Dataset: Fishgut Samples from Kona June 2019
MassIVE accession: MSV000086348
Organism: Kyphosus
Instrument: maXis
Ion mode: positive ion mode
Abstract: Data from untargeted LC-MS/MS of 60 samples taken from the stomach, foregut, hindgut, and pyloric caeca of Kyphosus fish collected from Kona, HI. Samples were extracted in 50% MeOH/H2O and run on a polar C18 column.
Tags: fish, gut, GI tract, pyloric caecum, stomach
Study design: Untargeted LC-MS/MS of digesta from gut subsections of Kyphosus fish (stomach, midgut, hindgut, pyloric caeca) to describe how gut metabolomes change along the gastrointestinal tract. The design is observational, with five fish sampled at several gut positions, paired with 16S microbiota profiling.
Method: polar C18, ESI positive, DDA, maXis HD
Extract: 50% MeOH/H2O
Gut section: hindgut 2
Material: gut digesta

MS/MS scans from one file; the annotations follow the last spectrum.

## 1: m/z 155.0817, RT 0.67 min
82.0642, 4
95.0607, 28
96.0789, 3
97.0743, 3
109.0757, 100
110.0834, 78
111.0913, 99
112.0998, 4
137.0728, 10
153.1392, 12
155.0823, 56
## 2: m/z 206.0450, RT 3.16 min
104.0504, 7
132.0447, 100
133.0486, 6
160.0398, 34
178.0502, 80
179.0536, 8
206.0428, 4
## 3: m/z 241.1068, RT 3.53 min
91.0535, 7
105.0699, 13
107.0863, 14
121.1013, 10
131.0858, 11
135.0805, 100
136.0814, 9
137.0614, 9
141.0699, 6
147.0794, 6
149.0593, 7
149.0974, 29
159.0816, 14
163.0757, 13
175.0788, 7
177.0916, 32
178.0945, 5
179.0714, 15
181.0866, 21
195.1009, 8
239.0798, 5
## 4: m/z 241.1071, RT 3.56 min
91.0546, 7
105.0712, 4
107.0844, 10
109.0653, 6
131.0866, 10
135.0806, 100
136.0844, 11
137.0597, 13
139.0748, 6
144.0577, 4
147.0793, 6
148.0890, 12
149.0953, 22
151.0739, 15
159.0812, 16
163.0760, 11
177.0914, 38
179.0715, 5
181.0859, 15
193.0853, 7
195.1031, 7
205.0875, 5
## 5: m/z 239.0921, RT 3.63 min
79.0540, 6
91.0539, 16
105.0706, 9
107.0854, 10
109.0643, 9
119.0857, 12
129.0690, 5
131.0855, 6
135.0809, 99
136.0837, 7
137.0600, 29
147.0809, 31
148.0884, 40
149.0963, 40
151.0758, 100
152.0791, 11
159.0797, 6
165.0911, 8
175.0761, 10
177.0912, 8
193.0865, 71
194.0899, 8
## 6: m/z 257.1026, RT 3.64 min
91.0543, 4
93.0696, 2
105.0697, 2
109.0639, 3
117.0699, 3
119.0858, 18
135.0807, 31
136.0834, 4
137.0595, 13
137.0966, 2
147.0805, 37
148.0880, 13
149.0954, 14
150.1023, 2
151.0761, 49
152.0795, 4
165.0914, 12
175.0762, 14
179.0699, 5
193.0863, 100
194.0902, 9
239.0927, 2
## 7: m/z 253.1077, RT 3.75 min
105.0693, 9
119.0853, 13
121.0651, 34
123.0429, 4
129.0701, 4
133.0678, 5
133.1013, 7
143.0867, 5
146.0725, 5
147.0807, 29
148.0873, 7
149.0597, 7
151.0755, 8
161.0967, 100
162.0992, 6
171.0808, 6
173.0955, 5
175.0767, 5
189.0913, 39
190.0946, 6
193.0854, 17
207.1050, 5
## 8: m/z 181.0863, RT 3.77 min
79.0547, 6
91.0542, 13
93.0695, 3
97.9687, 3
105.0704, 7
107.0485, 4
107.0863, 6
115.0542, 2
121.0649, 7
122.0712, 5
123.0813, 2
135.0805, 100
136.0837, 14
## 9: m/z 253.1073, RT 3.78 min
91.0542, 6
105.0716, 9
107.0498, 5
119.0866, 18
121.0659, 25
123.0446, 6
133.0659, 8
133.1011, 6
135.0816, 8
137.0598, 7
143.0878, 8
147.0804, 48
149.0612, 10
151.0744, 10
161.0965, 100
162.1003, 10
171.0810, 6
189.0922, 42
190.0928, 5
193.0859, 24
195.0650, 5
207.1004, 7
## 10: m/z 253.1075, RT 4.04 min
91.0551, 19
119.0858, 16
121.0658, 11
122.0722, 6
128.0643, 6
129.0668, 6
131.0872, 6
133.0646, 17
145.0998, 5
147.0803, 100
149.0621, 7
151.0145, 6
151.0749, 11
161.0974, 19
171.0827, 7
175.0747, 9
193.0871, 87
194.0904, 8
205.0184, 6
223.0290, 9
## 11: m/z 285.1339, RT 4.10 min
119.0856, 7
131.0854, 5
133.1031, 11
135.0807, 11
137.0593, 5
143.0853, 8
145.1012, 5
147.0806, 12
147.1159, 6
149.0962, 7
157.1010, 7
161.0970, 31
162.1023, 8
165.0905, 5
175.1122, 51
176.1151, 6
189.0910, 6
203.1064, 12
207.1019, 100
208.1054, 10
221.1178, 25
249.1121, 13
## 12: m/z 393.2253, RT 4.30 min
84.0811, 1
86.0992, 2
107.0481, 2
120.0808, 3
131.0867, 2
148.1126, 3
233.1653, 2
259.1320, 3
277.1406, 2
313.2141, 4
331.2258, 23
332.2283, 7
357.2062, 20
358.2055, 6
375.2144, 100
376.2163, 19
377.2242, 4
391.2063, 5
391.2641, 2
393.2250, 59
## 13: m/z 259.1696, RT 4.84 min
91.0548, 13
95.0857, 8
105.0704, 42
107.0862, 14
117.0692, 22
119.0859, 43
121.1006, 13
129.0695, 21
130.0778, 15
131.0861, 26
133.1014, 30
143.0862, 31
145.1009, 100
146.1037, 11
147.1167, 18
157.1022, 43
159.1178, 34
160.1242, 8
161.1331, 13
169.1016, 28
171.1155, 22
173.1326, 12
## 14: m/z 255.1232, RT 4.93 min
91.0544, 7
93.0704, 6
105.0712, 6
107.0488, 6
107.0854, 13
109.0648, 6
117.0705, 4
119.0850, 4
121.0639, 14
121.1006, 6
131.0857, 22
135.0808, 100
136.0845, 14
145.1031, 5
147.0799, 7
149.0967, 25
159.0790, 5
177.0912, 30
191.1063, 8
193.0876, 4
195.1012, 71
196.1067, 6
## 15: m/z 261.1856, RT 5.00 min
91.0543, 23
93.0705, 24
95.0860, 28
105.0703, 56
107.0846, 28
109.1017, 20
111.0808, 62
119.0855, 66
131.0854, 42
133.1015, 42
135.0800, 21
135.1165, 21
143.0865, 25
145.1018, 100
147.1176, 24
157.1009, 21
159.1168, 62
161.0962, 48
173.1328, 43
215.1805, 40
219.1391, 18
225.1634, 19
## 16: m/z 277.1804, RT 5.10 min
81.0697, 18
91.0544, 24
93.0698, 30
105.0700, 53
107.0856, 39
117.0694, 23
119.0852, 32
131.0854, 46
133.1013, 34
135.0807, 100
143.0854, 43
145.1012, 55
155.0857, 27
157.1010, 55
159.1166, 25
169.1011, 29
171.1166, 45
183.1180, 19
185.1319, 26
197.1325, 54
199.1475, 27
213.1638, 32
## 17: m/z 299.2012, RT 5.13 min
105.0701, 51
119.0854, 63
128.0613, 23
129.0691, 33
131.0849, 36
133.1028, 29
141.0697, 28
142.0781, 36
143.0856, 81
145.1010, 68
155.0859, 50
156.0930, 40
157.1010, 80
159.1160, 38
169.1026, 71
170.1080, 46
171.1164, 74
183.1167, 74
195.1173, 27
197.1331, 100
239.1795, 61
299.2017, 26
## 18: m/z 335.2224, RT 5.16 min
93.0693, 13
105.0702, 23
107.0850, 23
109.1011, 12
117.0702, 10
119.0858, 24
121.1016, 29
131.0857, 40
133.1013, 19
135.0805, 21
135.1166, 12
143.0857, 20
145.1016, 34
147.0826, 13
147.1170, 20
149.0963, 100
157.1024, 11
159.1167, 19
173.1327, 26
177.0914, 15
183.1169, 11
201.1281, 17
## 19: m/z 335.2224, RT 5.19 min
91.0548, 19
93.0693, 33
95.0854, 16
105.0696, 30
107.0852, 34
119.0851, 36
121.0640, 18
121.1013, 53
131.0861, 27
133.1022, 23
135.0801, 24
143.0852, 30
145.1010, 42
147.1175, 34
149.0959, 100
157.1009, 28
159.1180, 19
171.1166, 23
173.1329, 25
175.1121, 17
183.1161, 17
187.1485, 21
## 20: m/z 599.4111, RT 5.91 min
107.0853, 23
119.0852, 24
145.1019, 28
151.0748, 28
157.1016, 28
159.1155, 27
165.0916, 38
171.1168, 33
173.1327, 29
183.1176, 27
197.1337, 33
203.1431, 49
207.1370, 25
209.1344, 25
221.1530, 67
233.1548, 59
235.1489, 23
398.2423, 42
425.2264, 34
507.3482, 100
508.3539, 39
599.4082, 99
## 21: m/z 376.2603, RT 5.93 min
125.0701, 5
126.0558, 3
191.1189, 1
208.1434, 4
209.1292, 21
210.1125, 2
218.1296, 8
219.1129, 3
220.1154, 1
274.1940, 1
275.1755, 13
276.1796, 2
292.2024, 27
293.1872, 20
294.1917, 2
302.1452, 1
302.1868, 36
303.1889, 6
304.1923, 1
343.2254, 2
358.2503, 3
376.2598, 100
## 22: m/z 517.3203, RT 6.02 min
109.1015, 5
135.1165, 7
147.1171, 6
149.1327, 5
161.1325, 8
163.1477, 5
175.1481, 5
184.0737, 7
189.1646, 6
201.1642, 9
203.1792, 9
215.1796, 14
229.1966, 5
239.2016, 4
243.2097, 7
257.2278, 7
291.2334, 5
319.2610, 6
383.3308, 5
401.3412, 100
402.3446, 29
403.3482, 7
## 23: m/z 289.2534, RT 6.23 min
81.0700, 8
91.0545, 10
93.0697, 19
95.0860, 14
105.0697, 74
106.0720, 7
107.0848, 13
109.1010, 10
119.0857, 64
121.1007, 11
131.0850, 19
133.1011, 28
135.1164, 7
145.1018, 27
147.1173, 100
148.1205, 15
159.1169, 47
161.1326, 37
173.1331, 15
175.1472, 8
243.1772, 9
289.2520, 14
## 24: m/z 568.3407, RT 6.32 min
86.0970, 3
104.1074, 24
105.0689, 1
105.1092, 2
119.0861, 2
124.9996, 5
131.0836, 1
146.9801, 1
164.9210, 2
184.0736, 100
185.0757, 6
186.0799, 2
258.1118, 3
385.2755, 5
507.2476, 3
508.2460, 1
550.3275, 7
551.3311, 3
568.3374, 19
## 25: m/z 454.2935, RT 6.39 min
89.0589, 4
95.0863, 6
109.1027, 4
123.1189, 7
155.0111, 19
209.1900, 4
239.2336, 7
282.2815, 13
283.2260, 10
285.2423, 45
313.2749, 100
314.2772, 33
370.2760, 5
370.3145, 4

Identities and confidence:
1 (155.0817): Ion formula C7H11N2O2+; adduct and structure open.
Structure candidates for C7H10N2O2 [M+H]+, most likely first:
2-(3,5-dimethylimidazol-4-yl)acetic acid, Cc1ncn(C)c1CC(=O)O: 0.09
2-(2,3-dimethylimidazol-4-yl)acetic acid, Cc1ncc(CC(=O)O)n1C: 0.03
other: 0.88
Peaks:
95.0607: C5H7N2+
109.0757: C6H9N2+
111.0913: C6H11N2+
155.0823: precursor
2 (206.0450): C10H7NO4, seen as [M+H]+. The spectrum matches xanthurenic acid, O=C(O)c1cc(O)c2cccc(O)c2n1 (MSI level 2).
Peaks:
104.0504: C7H6N+
132.0447: C8H6NO+
160.0398: C9H6NO2+
178.0502: C9H8NO3+
206.0428: precursor
3 (241.1068): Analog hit: 7,8-dihydroxy-3,5,7-trimethyl-8H-isochromen-6-one | CC1=CC2=C(C)C(=O)C(C)(O)C(O)C2=CO1 | [M+H]+ | delta +18.0106 | +H2O. That gives C12H17O5+. The link is tentative.
Peaks:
91.0535: C7H7+
105.0699: C8H9+
107.0863: C8H11+
121.1013: C9H13+
131.0858: C10H11+
135.0805: C9H11O+
141.0699: C11H9+
159.0816: C11H11O+
163.0757: C10H11O2+
177.0916: C11H13O2+
179.0714: C10H11O3+
181.0866: C10H13O3+
4 (241.1071): Likely formula C12H16O5 ([M+H]+, ion C12H17O5+).
Structure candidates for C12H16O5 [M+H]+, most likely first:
3,4-dimethyl-5-carboxyethyl-2-furanpropanoic acid, Cc1c(CCC(=O)O)oc(CCC(=O)O)c1C: 0.26
3-methyl-5-carboxypropyl-2-furanpropanoic acid, Cc1cc(CCCC(=O)O)oc1CCC(=O)O: 0.05
other: 0.69
Peaks:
91.0546: C7H7+
109.0653: C7H9O+
131.0866: C10H11+
135.0806: C9H11O+
137.0597: C8H9O2+
139.0748: C8H11O2+
148.0890: C10H12O+•
159.0812: C11H11O+
163.0760: C10H11O2+
177.0914: C11H13O2+
179.0715: C10H11O3+
181.0859: C10H13O3+
193.0853: C11H13O3+
5 (239.0921): Likely formula C12H14O5 ([M+H]+, ion C12H15O5+).
Peaks:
79.0540: C6H7+
91.0539: C7H7+
105.0706: C8H9+
107.0854: C8H11+
109.0643: C7H9O+
119.0857: C9H11+
131.0855: C10H11+
135.0809: C9H11O+
137.0600: C8H9O2+
147.0809: C10H11O+
148.0884: C10H12O+•
149.0963: C10H13O+
151.0758: C9H11O2+
165.0911: C10H13O2+
175.0761: C11H11O2+
177.0912: C11H13O2+
193.0865: C11H13O3+
6 (257.1026): Likely formula C12H16O6 ([M+H]+, ion C12H17O6+).
Structure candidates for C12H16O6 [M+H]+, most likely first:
Paralactonic acid D, CC1C=C(CCC(=O)O)C(=O)OC1CCC(=O)O: 0.07
CC1(C)CC(=O)C(C(CC(=O)O)C(=O)O)=C(O)C1: 0.04
other: 0.89
Peaks:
119.0858: C9H11+
135.0807: C9H11O+
137.0595: C8H9O2+
147.0805: C10H11O+
148.0880: C10H12O+•
149.0954: C10H13O+
151.0761: C9H11O2+
165.0914: C10H13O2+
175.0762: C11H11O2+
179.0699: C10H11O3+
193.0863: C11H13O3+
7 (253.1077): Likely formula C13H16O5 ([M+H]+, ion C13H17O5+).
Peaks:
105.0693: C8H9+
119.0853: C9H11+
121.0651: C8H9O+
129.0701: C10H9+
133.1013: C10H13+
143.0867: C11H11+
147.0807: C10H11O+
149.0597: C9H9O2+
151.0755: C9H11O2+
161.0967: C11H13O+
171.0808: C12H11O+
173.0955: C12H13O+
189.0913: C12H13O2+
193.0854: C11H13O3+
8 (181.0863): Likely formula C10H12O3 ([M+H]+, ion C10H13O3+).
Structure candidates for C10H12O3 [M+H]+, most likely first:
2-(4-hydroxy-3,5-dimethylphenyl)acetic acid, Cc1cc(CC(=O)O)cc(C)c1O: 0.05
2-hydroxy-1-(4-hydroxy-3,5-dimethylphenyl)ethanone, Cc1cc(C(=O)CO)cc(C)c1O: 0.04
2-hydroxy-1-(4-hydroxy-2,5-dimethylphenyl)ethanone, Cc1cc(C(=O)CO)c(C)cc1O: 0.04
2-(4-hydroxy-2,3-dimethylphenyl)acetic acid, Cc1c(O)ccc(CC(=O)O)c1C: 0.03
other: 0.84
Peaks:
79.0547: C6H7+
91.0542: C7H7+
105.0704: C8H9+
107.0485: C7H7O+
107.0863: C8H11+
121.0649: C8H9O+
135.0805: C9H11O+
9 (253.1073): Likely formula C13H16O5 ([M+H]+, ion C13H17O5+).
Peaks:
91.0542: C7H7+
107.0498: C7H7O+
119.0866: C9H11+
121.0659: C8H9O+
123.0446: C7H7O2+
133.0659: C9H9O+
133.1011: C10H13+
135.0816: C9H11O+
137.0598: C8H9O2+
147.0804: C10H11O+
161.0965: C11H13O+
171.0810: C12H11O+
189.0922: C12H13O2+
193.0859: C11H13O3+
195.0650: C10H11O4+
10 (253.1075): Likely formula C13H16O5 ([M+H]+, ion C13H17O5+).
Peaks:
91.0551: C7H7+
119.0858: C9H11+
121.0658: C8H9O+
133.0646: C9H9O+
147.0803: C10H11O+
151.0749: C9H11O2+
161.0974: C11H13O+
193.0871: C11H13O3+
11 (285.1339): Likely formula C14H20O6 ([M+H]+, ion C14H21O6+).
Peaks:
119.0856: C9H11+
131.0854: C10H11+
135.0807: C9H11O+
137.0593: C8H9O2+
143.0853: C11H11+
145.1012: C11H13+
147.0806: C10H11O+
149.0962: C10H13O+
157.1010: C12H13+
161.0970: C11H13O+
165.0905: C10H13O2+
175.1122: C12H15O+
189.0910: C12H13O2+
203.1064: C13H15O2+
207.1019: C12H15O3+
221.1178: C13H17O3+
249.1121: C14H17O4+
12 (393.2253): Likely formula C20H34O6 ([M+Na]+, ion C20H34NaO6+).
Peaks:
313.2141: C19H30NaO2+
331.2258: C19H32NaO3+
375.2144: C20H32NaO5+
393.2250: precursor
13 (259.1696): Ion formula C17H23O2+; adduct and structure open.
Peaks:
91.0548: C7H7+
95.0857: C7H11+
105.0704: C8H9+
107.0862: C8H11+
117.0692: C9H9+
119.0859: C9H11+
121.1006: C9H13+
129.0695: C10H9+
130.0778: C10H10+•
131.0861: C10H11+
133.1014: C10H13+
143.0862: C11H11+
145.1009: C11H13+
147.1167: C11H15+
157.1022: C12H13+
159.1178: C12H15+
161.1331: C12H17+
169.1016: C13H13+
173.1326: C13H17+
14 (255.1232): Likely formula C13H18O5 ([M+H]+, ion C13H19O5+).
Structure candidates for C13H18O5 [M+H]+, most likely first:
3,4-dimethyl-5-carboxyethyl-2-furanbutanoic acid, Cc1c(CCCC(=O)O)oc(CCC(=O)O)c1C: 0.26
4-methyl-5-carboxyethyl-2-furanpentanoic acid, Cc1cc(CCCCC(=O)O)oc1CCC(=O)O: 0.11
CC1CCC2CC(=O)OC3OC4CCC1C23OO4: 0.09
CC12CCC3CCCC4CC(=O)OC(O1)C34OO2: 0.05
CC12OCCC3(CCCC4CC(=O)OCC43O1)O2: 0.04
other: 0.45
Peaks:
91.0544: C7H7+
93.0704: C7H9+
107.0488: C7H7O+
107.0854: C8H11+
109.0648: C7H9O+
117.0705: C9H9+
121.1006: C9H13+
131.0857: C10H11+
135.0808: C9H11O+
147.0799: C10H11O+
149.0967: C10H13O+
177.0912: C11H13O2+
191.1063: C12H15O2+
195.1012: C11H15O3+
15 (261.1856): Ion formula C17H25O2+; adduct and structure open.
Peaks:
91.0543: C7H7+
93.0705: C7H9+
95.0860: C7H11+
105.0703: C8H9+
109.1017: C8H13+
111.0808: C7H11O+
119.0855: C9H11+
131.0854: C10H11+
133.1015: C10H13+
135.0800: C9H11O+
135.1165: C10H15+
143.0865: C11H11+
145.1018: C11H13+
147.1176: C11H15+
157.1009: C12H13+
159.1168: C12H15+
161.0962: C11H13O+
173.1328: C13H17+
215.1805: C16H23+
219.1391: C14H19O2+
225.1634: C17H21+
16 (277.1804): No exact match. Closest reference: 17alpha-hydroxyprogesterone, CC(=O)C1(O)CCC2C3CC=C4CC(=O)CCC4(C)C3CCC21C ([M+H]+ 331.2268), shifted by -54.0470 (-C4H6). Ion C17H25O3+, neutral C17H24O3. The scaffold is a hypothesis.
Peaks:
91.0544: C7H7+
93.0698: C7H9+
105.0700: C8H9+
107.0856: C8H11+
117.0694: C9H9+
119.0852: C9H11+
131.0854: C10H11+
133.1013: C10H13+
135.0807: C9H11O+
143.0854: C11H11+
145.1012: C11H13+
157.1010: C12H13+
159.1166: C12H15+
171.1166: C13H15+
183.1180: C14H15+
185.1319: C14H17+
197.1325: C15H17+
199.1475: C15H19+
213.1638: C16H21+
17 (299.2012): Ion formula C20H27O2+; adduct and structure open.
Peaks:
105.0701: C8H9+
119.0854: C9H11+
128.0613: C10H8+•
131.0849: C10H11+
141.0697: C11H9+
142.0781: C11H10+•
143.0856: C11H11+
145.1010: C11H13+
155.0859: C12H11+
156.0930: C12H12+•
157.1010: C12H13+
171.1164: C13H15+
183.1167: C14H15+
195.1173: C15H15+
197.1331: C15H17+
239.1795: C18H23+
299.2017: precursor
18 (335.2224): Likely formula C20H30O4 ([M+H]+, ion C20H31O4+).
Peaks:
93.0693: C7H9+
105.0702: C8H9+
107.0850: C8H11+
109.1011: C8H13+
117.0702: C9H9+
119.0858: C9H11+
121.1016: C9H13+
131.0857: C10H11+
133.1013: C10H13+
135.0805: C9H11O+
135.1166: C10H15+
143.0857: C11H11+
145.1016: C11H13+
147.1170: C11H15+
149.0963: C10H13O+
157.1024: C12H13+
159.1167: C12H15+
173.1327: C13H17+
177.0914: C11H13O2+
183.1169: C14H15+
201.1281: C14H17O+
19 (335.2224): Likely formula C20H30O4 ([M+H]+, ion C20H31O4+).
Peaks:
91.0548: C7H7+
93.0693: C7H9+
95.0854: C7H11+
105.0696: C8H9+
107.0852: C8H11+
119.0851: C9H11+
121.0640: C8H9O+
121.1013: C9H13+
131.0861: C10H11+
133.1022: C10H13+
135.0801: C9H11O+
143.0852: C11H11+
145.1010: C11H13+
147.1175: C11H15+
149.0959: C10H13O+
157.1009: C12H13+
159.1180: C12H15+
171.1166: C13H15+
173.1329: C13H17+
175.1121: C12H15O+
187.1485: C14H19+
20 (599.4111): Ion formula C40H55O4+; adduct and structure open.
Peaks:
107.0853: C8H11+
119.0852: C9H11+
145.1019: C11H13+
151.0748: C9H11O2+
157.1016: C12H13+
165.0916: C10H13O2+
171.1168: C13H15+
173.1327: C13H17+
183.1176: C14H15+
197.1337: C15H17+
203.1431: C14H19O+
221.1530: C14H21O2+
233.1548: C15H21O2+
235.1489: C18H19+
507.3482: C33H47O4+
599.4082: precursor
21 (376.2603): Ion formula C21H34N3O3+; adduct and structure open. Likely class: Benzene and substituted derivatives.
Peaks:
126.0558: C6H8NO2+
209.1292: C11H17N2O2+
210.1125: C11H16NO3+
218.1296: C12H16N3O+
219.1129: C12H15N2O2+
275.1755: C16H23N2O2+
292.2024: C16H26N3O2+
293.1872: C16H25N2O3+
302.1868: C17H24N3O2+
358.2503: C21H32N3O2+
376.2598: precursor
22 (517.3203): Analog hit: CARP toxin | CC(CCCC(CO)COS(=O)(=O)O)C1CCC2C3C(O)CC4CC(O)CCC4(C)C3CC(O)C12C | [M+H-H2O]+ | delta +2.0157 | +H2. That gives C27H49O7S+. Most simply two more hydrogens (a reduced form), position undetermined. The formula is firmer than the structure.
Peaks:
109.1015: C8H13+
135.1165: C10H15+
147.1171: C11H15+
149.1327: C11H17+
161.1325: C12H17+
163.1477: C12H19+
175.1481: C13H19+
189.1646: C14H21+
201.1642: C15H21+
203.1792: C15H23+
215.1796: C16H23+
229.1966: C17H25+
239.2016: C15H27O2+
257.2278: C19H29+
291.2334: C19H31O2+
23 (289.2534): Ion formula C20H33O+; adduct and structure open.
Structure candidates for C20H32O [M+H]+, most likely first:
Ethylestrenol, CCC1(O)CCC2C3CCC4=CCCCC4C3CCC21C: 0.11
other: 0.89
Peaks:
81.0700: C6H9+
91.0545: C7H7+
93.0697: C7H9+
95.0860: C7H11+
105.0697: C8H9+
107.0848: C8H11+
109.1010: C8H13+
119.0857: C9H11+
121.1007: C9H13+
131.0850: C10H11+
133.1011: C10H13+
135.1164: C10H15+
145.1018: C11H13+
147.1173: C11H15+
159.1169: C12H15+
161.1326: C12H17+
173.1331: C13H17+
289.2520: precursor
24 (568.3407): LPC 22:6, C30H50NO7P, [M+H]+; lysophosphatidylcholine by its class-specific fragments. Double-bond position and branching are not determined.
Peaks:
104.1074: C5H14NO+
124.9996: C2H6O4P+
184.0736: C5H15NO4P+
385.2755: C25H37O3+
568.3374: precursor
25 (454.2935): Lipid: LPE 16:0 (C21H44NO7P, [M+H]+). Branching and the place of the chain on the backbone are not determined.
Peaks:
95.0863: C7H11+
155.0111: C3H8O5P+
209.1900: C14H25O+
283.2260: C17H31O3+
285.2423: C17H33O3+
313.2749: C19H37O3+
